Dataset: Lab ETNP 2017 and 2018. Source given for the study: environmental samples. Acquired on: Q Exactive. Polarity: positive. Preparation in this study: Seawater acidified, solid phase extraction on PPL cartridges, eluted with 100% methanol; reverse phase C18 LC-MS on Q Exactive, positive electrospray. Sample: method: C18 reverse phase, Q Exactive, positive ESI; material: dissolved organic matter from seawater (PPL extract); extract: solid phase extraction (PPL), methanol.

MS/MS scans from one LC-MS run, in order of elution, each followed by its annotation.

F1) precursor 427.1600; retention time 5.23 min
m/z=173.0963, I=33 "C12H13O+"
m/z=229.0866, I=39 "C14H13O3+"
m/z=229.1223, I=38 "C15H17O2+"
m/z=243.1024, I=42 "C15H15O3+"
m/z=257.1180, I=45 "C16H17O3+"
m/z=261.1128, I=35 "C15H17O4+"
m/z=271.0969, I=44
m/z=285.1122, I=49 "C17H17O4+"
m/z=289.1073, I=39 "C16H17O5+"
m/z=303.1234, I=52 "C17H19O5+"
m/z=317.1033, I=34 "C17H17O6+"
m/z=331.1180, I=55 "C18H19O6+"
m/z=349.1287, I=44 "C18H21O7+"
m/z=359.1127, I=36 "C19H19O7+"
m/z=363.1465, I=34
m/z=377.1217, I=43
m/z=409.1468, I=48
m/z=427.1603, I=100 "C20H27O10+ (precursor)"
-> Composition C20H27O10+; not identified further. (p = 1.00)

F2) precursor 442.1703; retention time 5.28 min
m/z=287.1281, I=41 "C17H19O4+"
m/z=301.1076, I=49 "C17H17O5+"
m/z=301.1438, I=42 "C18H21O4+"
m/z=329.1023, I=44 "C18H17O6+"
m/z=329.1388, I=58 "C19H21O5+"
m/z=333.1338, I=42 "C18H21O6+"
m/z=347.1127, I=60 "C18H19O7+"
m/z=347.1499, I=42 "C19H23O6+"
m/z=361.1281, I=56 "C19H21O7+"
m/z=361.1656, I=54
m/z=375.1070, I=47 "C19H19O8+"
m/z=375.1454, I=46
m/z=379.1370, I=57
m/z=389.1606, I=77
m/z=393.1111, I=44
m/z=407.1333, I=100 "C20H23O9+"
m/z=407.1717, I=81
m/z=425.1352, I=56
-> Likely formula C20H24O10 ([M+NH4]+, ion C20H28NO10+). (p = 0.95)

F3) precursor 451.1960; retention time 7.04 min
m/z=109.0650, I=64 "C7H9O+"
m/z=215.1075, I=65 "C14H15O2+"
m/z=253.1238, I=74
m/z=267.1386, I=81 "C18H19O2+"
m/z=285.1488, I=61 "C18H21O3+"
m/z=295.1337, I=80
m/z=299.1288, I=74 "C18H19O4+"
m/z=309.1487, I=83 "C20H21O3+"
m/z=313.1443, I=73 "C19H21O4+"
m/z=327.1599, I=88 "C20H23O4+"
m/z=341.1389, I=81 "C20H21O5+"
m/z=355.1548, I=100 "C21H23O5+"
m/z=359.1503, I=76 "C20H23O6+"
m/z=373.1657, I=97 "C21H25O6+"
m/z=401.1606, I=64 "C22H25O7+"
m/z=419.1326, I=62
m/z=419.1802, I=80
m/z=433.1893, I=85
-> Composition C23H31O9+; not identified further. (p = 0.99)

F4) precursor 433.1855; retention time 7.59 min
m/z=107.0857, I=8 "C8H11+"
m/z=133.1013, I=6 "C10H13+"
m/z=157.1006, I=6 "C12H13+"
m/z=195.1170, I=6 "C15H15+"
m/z=253.1235, I=7 "C17H17O2+"
m/z=267.1384, I=8 "C18H19O2+"
m/z=295.1332, I=8 "C19H19O3+"
m/z=313.1438, I=6 "C19H21O4+"
m/z=337.1431, I=7 "C21H21O4+"
m/z=341.1438, I=7
m/z=355.1537, I=8 "C21H23O5+"
m/z=369.1689, I=6
m/z=373.1631, I=6
m/z=383.1464, I=8
m/z=387.1801, I=8 "C22H27O6+"
m/z=401.1593, I=12 "C22H25O7+"
m/z=415.1713, I=10
m/z=433.1847, I=100 "C23H29O8+ (precursor)"
-> Composition C23H29O8+; not identified further. (p = 1.00).
Possible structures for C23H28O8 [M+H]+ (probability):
  Salvinorin A, COC(=O)C1CC(OC(C)=O)C(=O)C2C1(C)CCC1C(=O)OC(c3ccoc3)CC12C: 0.16
  CC1(C)OC(=O)C=CC2(C)C1CC(=O)C1(C)C2CCC2(C)C(C(=O)O)OC(=O)C3OC321: 0.04
  COC(=O)C1=CCC23CCC(C(C)(C=CC=C(C)C(=O)O)OC2=O)C3(C(=O)OC)CC1: 0.04
  other: 0.76

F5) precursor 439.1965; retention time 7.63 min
m/z=157.1015, I=40 "C12H13+"
m/z=161.0960, I=42 "C11H13O+"
m/z=173.0966, I=40 "C12H13O+"
m/z=227.1076, I=48 "C15H15O2+"
m/z=241.1237, I=55
m/z=259.0966, I=41 "C15H15O4+"
m/z=269.1172, I=53
m/z=283.1335, I=59
m/z=287.1278, I=51 "C17H19O4+"
m/z=301.1438, I=65 "C18H21O4+"
m/z=311.1285, I=43 "C19H19O4+"
m/z=315.1596, I=40 "C19H23O4+"
m/z=329.1390, I=63 "C19H21O5+"
m/z=343.1547, I=60 "C20H23O5+"
m/z=347.1494, I=47 "C19H23O6+"
m/z=361.1650, I=45 "C20H25O6+"
m/z=389.1587, I=57
m/z=439.1954, I=100 "C22H31O9+ (precursor)"
-> Composition C22H31O9+; not identified further. (p = 0.93)
